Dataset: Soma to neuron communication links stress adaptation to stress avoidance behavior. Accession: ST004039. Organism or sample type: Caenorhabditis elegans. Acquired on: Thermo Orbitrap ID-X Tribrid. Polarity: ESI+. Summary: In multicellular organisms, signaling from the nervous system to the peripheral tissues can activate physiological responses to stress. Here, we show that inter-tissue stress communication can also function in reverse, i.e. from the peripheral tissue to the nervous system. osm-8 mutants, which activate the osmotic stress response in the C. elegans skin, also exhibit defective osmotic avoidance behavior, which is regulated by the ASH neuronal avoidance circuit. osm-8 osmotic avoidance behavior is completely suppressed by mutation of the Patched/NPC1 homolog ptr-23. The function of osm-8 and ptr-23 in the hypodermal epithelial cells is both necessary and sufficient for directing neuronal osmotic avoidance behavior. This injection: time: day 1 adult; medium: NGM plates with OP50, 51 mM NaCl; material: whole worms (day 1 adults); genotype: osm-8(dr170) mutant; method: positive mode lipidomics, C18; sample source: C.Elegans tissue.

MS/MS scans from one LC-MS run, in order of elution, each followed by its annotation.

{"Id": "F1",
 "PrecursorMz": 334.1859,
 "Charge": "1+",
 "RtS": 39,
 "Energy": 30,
 "peaks": {"73.9788": 1433, "95.0854": [1813, "C7H11+"], "97.0649": [9999, "C6H9O+"], "99.0437": [2676, "C5H7O2+"], "101.0595": [3071, "C5H9O2+"], "111.0810": [2964, "C7H11O+"], "113.0598": [5873, "C6H9O2+"], "115.0756": [2429, "C6H11O2+"], "123.0798": [2778, "C8H11O+"], "137.0965": [2091, "C9H13O+ (C6H15NO6 lost)"], "169.0854": [2018, "C9H13O3+ (C6H15NO4 lost)"]}}
-> Ion formula C15H28NO7+; adduct and structure open.

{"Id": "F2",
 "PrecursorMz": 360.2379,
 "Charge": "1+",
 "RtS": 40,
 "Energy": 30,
 "peaks": {"60.0808": [2944, "C3H10N+"], "88.1120": [2270, "C5H14N+"], "99.0442": [1240, "C5H7O2+"], "102.0913": [3217, "C5H12NO+"], "102.1278": [1224, "C6H16N+"], "159.0647": [2362, "C7H11O4+"], "220.1185": [1861, "C9H18NO5+ (C9H16O lost)"], "239.1714": 937, "260.1479": [1727, "C12H22NO5+ (C6H12O lost)"], "271.3386": 1063, "360.2384": [9999, "precursor"]}}
-> Ion formula C18H34NO6+; adduct and structure open.

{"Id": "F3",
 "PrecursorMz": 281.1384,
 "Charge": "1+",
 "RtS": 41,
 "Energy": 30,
 "peaks": {"57.0333": [1142, "C3H5O+"], "61.0283": [1071, "C2H5O2+"], "69.0336": [1968, "C4H5O+"], "80.9478": 492, "83.0491": [862, "C5H7O+ (C10H14O4 lost)"], "85.0283": [1103, "C4H5O2+ (C11H16O3 lost)"], "91.0390": [639, "C3H7O3+ (C12H14O2 lost)"], "107.0854": [1943, "C8H11+ (C7H10O5 lost)"], "111.0435": [900, "C6H7O2+ (C9H14O3 lost)"], "119.0859": [782, "C9H11+ (C6H10O5 lost)"], "123.0799": [578, "C8H11O+ (C7H10O4 lost)"], "129.0543": [1012, "C6H9O3+ (C9H12O2 lost)"], "135.0802": [9999, "C9H11O+ (C6H10O4 lost)"], "281.1391": [792, "precursor"]}}
-> Ion formula C15H21O5+; adduct and structure open.
Chance of each structure for C15H22O6 [M+H-H2O]+: Cc1ccc(C2OC(CO)C(O)C(C(O)CO)O2)cc1C 27% | Cc1ccc(C2OCC(O)C(C(O)C(O)CO)O2)cc1C 9% | Cc1ccc(C2OCC(O)C(C(O)C(O)CO)O2)c(C)c1 7% | other 57%

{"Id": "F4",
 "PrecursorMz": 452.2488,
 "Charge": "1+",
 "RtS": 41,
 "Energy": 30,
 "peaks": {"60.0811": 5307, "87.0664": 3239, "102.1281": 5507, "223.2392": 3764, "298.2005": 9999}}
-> No confident match or formula.

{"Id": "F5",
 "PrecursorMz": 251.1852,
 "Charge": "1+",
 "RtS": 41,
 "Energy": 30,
 "peaks": {"59.0492": [6415, "C3H7O+ (C9H20O4 lost)"], "80.9479": 2304, "89.0595": [9999, "C4H9O2+ (C8H18O3 lost)"], "101.0960": [3187, "C6H13O+ (C6H14O4 lost)"], "138.0608": 1899, "162.8587": 1938, "198.9895": 2199}}
-> Likely formula C12H26O5 ([M+H]+, ion C12H27O5+).
Chance of each structure for C12H26O5 [M+H]+: Tetraethyleneglycol monobutyl ether, CCCCOCCOCCOCCOCCO 6% | 2-[2-[2-(1-propoxypropan-2-yloxy)ethoxy]ethoxy]ethanol, CCCOCC(C)OCCOCCOCCO 6% | CCCOCCCOCCOCCOCCO (in silico) 4% | other 84%

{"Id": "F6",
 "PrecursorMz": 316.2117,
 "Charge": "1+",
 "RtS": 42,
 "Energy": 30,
 "peaks": {"58.0650": [842, "C3H8N+"], "60.0807": [1108, "C3H10N+"], "62.0597": [526, "C2H8NO+"], "81.0699": [339, "C6H9+"], "102.0911": [8051, "C5H12NO+"], "102.1274": 248, "115.0388": [358, "C5H7O3+"], "123.1164": [3100, "C9H15+ (C7H15NO5 lost)"], "128.1068": [460, "C7H14NO+ (C9H16O4 lost)"], "133.0494": 259, "140.1431": [1359, "C9H18N+ (C7H12O5 lost)"], "159.0648": [429, "C7H11O4+ (C9H19NO lost)"], "176.0912": [1351, "C7H14NO4+ (C9H16O lost)"], "184.1691": [415, "C11H22NO+ (C5H8O4 lost)"], "202.1073": 317, "216.1228": [1776, "C10H18NO4+ (C6H12O lost)"], "316.2117": [9999, "precursor"]}}
-> Likely formula C16H29NO5 ([M+H]+, ion C16H30NO5+). Likely class: Fatty Acyls.
Chance of each structure for C16H29NO5 [M+H]+: COC(=O)CCC(=O)OCCN1C(C)(C)CC(O)CC1(C)C 50% | C=C(CC(=O)OC)OOCCN1C(C)(C)CC(O)CC1(C)C 6% | other 44%

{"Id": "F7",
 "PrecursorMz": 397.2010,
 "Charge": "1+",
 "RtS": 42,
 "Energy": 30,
 "peaks": {"58.0653": 595, "102.1277": 398, "111.0436": 367, "119.0854": [9999, "C9H11+"], "133.0644": 344, "135.0802": 379, "140.1439": 796, "170.1203": 303, "252.2982": 309}}
-> Ion formula C24H29O5+; adduct and structure open.
Chance of each structure for C24H30O6 [M+H-H2O]+: Dimethyldibenzylidene sorbitol, Cc1ccc(C2OC3COC(c4ccc(C)c(C)c4)OC3C(C(O)CO)O2)cc1C 21% | Cc1ccc(C)c(C2OC3COC(c4cc(C)ccc4C)OC3C(C(O)CO)O2)c1 7% | other 72%

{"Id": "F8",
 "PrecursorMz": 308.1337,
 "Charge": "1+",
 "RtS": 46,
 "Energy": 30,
 "peaks": {"99.0437": [705, "C5H7O2+"], "115.0387": 332, "159.0649": [9999, "C7H11O4+ (C5H11NO4 lost)"]}}
-> Likely formula C12H18O8 ([M+NH4]+, ion C12H22NO8+).
Chance of each structure for C12H18O8 [M+NH4]+: 2,3-diacetyloxypropyl 2-acetyloxypropanoate, CC(=O)OCC(COC(=O)C(C)OC(C)=O)OC(C)=O 11% | 2-(3-acetyloxypropanoyloxy)ethyl 3-acetyloxypropanoate, CC(=O)OCCC(=O)OCCOC(=O)CCOC(C)=O 8% | CC(=O)OCC(COC(C)=O)OC(=O)C(C)OC(C)=O (in silico) 3% | 5-(1,3-diacetyloxypropan-2-yloxy)-5-oxopentanoic acid, CC(=O)OCC(COC(C)=O)OC(=O)CCCC(=O)O 3% | other 75%

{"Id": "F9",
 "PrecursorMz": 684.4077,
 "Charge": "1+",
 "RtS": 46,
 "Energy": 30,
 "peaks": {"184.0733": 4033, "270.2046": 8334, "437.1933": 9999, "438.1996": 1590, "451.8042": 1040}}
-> Unknown.

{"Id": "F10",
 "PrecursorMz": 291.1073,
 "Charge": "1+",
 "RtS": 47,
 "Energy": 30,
 "peaks": {"63.0079": [509, "CH3O3+"], "99.0439": [2268, "C5H7O2+ (C7H12O6 lost)"], "159.0650": [9999, "C7H11O4+ (C5H8O4 lost)"]}}
-> Ion formula C12H19O8+; adduct and structure open.

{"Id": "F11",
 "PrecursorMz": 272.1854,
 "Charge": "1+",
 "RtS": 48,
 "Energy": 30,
 "peaks": {"58.0650": [5883, "C3H8N+"], "81.0699": [262, "C6H9+ (C8H17NO4 lost)"], "84.0807": [356, "C5H10N+ (C9H16O4 lost)"], "100.1115": [288, "C6H14N+ (C8H12O4 lost)"], "115.0381": [303, "C5H7O3+ (C9H19NO lost)"], "123.1166": [2705, "C9H15+ (C5H11NO4 lost)"], "127.1115": 210, "133.0488": 202, "138.0891": 208, "140.1430": [1095, "C9H18N+ (C5H8O4 lost)"], "166.1600": 230, "167.1076": 236, "171.1485": 517, "195.1384": 177, "196.1698": [415, "C12H22NO+ (C2H4O3 lost)"], "206.8269": 185, "254.2106": 446, "272.1856": [9999, "precursor"]}}
-> Likely formula C14H25NO4 ([M+H]+, ion C14H26NO4+). Likely class: Fatty Acyls.
Chance of each structure for C14H25NO4 [M+H]+: COC(=O)CCC(=O)OC1CC(C)(C)NC(C)(C)C1 25% | CC1(C)CC(OC(=O)CCCC(=O)O)CC(C)(C)N1 23% | CC(CC(=O)OC1CC(C)(C)NC(C)(C)C1)C(=O)O 4% | other 48%

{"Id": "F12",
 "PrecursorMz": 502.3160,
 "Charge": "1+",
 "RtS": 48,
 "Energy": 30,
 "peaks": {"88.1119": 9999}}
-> Formula only (level 4): ion C29H44NO6+; adduct uncertain.

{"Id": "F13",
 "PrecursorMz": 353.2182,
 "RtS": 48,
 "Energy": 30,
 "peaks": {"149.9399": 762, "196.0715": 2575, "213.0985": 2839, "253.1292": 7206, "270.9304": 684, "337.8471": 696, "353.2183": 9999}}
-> Not annotated.

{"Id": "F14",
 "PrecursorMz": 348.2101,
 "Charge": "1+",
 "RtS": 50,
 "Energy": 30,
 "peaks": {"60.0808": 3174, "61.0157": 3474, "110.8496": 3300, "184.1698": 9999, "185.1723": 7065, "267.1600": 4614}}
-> Unassigned.

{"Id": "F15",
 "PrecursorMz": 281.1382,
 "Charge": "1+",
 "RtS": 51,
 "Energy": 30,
 "peaks": {"57.0334": [1069, "C3H5O+"], "58.8935": 355, "61.0286": [585, "C2H5O2+"], "69.0335": [2179, "C4H5O+"], "83.0492": [1123, "C5H7O+ (C10H14O4 lost)"], "85.0283": [1120, "C4H5O2+ (C11H16O3 lost)"], "87.0442": [444, "C4H7O2+ (C11H14O3 lost)"], "91.0388": [998, "C3H7O3+ (C12H14O2 lost)"], "99.0438": 367, "104.9923": 780, "107.0850": [2302, "C8H11+ (C7H10O5 lost)"], "111.0440": [1153, "C6H7O2+ (C9H14O3 lost)"], "119.0850": [421, "C9H11+ (C6H10O5 lost)"], "129.0549": [723, "C6H9O3+ (C9H12O2 lost)"], "133.1012": [536, "C10H13+ (C5H8O5 lost)"], "135.0801": [9999, "C9H11O+ (C6H10O4 lost)"], "147.0642": [627, "C6H11O4+ (C9H10O lost)"]}}
-> Ion formula C15H21O5+; adduct and structure open.
Chance of each structure for C15H22O6 [M+H-H2O]+: Cc1ccc(C2OC(CO)C(O)C(C(O)CO)O2)cc1C 27% | Cc1ccc(C2OCC(O)C(C(O)C(O)CO)O2)cc1C 9% | Cc1ccc(C2OCC(O)C(C(O)C(O)CO)O2)c(C)c1 7% | other 57%

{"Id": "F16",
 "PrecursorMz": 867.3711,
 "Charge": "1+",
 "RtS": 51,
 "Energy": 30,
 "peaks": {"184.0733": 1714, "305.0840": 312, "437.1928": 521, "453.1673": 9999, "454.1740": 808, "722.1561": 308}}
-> No annotation.

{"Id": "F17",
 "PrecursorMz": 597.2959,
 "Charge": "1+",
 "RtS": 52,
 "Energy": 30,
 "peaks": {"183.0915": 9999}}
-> No confident match or formula.

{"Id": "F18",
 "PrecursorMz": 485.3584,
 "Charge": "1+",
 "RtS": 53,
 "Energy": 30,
 "peaks": {"53.9287": 435, "55.0177": [353, "C3H3O+"], "102.0911": [4462, "C5H12NO+"], "123.1167": [449, "C9H15+"], "128.1071": [337, "C7H14NO+"], "184.1693": [4035, "C11H22NO+"], "216.1225": [365, "C10H18NO4+"], "225.1123": [661, "C12H17O4+"], "226.1152": 411, "244.3063": 213, "302.1963": [934, "C15H28NO5+ (C11H21NO lost)"], "385.2695": [708, "C20H37N2O5+ (C6H12O lost)"], "396.2101": 226, "423.3200": [380, "C24H43N2O4+ (C2H6O2 lost)"], "485.3585": [9999, "precursor"]}}
-> Ion formula C26H49N2O6+; adduct and structure open.

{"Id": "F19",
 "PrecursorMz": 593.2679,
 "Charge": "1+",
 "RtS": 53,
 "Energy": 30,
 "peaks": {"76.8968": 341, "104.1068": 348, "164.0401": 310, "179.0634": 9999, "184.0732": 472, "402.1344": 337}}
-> No annotation.

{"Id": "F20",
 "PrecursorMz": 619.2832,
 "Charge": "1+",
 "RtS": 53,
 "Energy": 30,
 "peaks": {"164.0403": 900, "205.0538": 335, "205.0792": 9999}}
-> No confident match or formula.

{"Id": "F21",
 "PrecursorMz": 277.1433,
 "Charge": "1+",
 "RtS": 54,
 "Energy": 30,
 "peaks": {"55.0542": [1356, "C4H7+"], "149.0232": [9999, "C8H5O3+ (C8H16O lost)"], "171.1223": 614, "250.0475": 665, "277.1435": [1525, "precursor"]}}
-> Ion formula C16H21O4+; adduct and structure open. Likely class: Benzene and substituted derivatives.
Chance of each structure: Mono(2-ethyl-5-hydroxyhexyl)phthalate, CCC(CCC(C)O)COC(=O)c1ccccc1C(=O)O as [M+H-H2O]+ 7% | CC1(C)CCC(OC(=O)c2ccccc2C(=O)O)CC1 as [M+H]+ 7% | 2-O-but-2-enyl 1-O-butyl benzene-1,2-dicarboxylate, CC=CCOC(=O)c1ccccc1C(=O)OCCCC as [M+H]+ 4% | other 82%

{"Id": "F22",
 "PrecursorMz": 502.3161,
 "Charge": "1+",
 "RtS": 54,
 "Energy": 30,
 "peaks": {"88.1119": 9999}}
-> Precursor ion composition C29H44NO6+; no structure assigned.
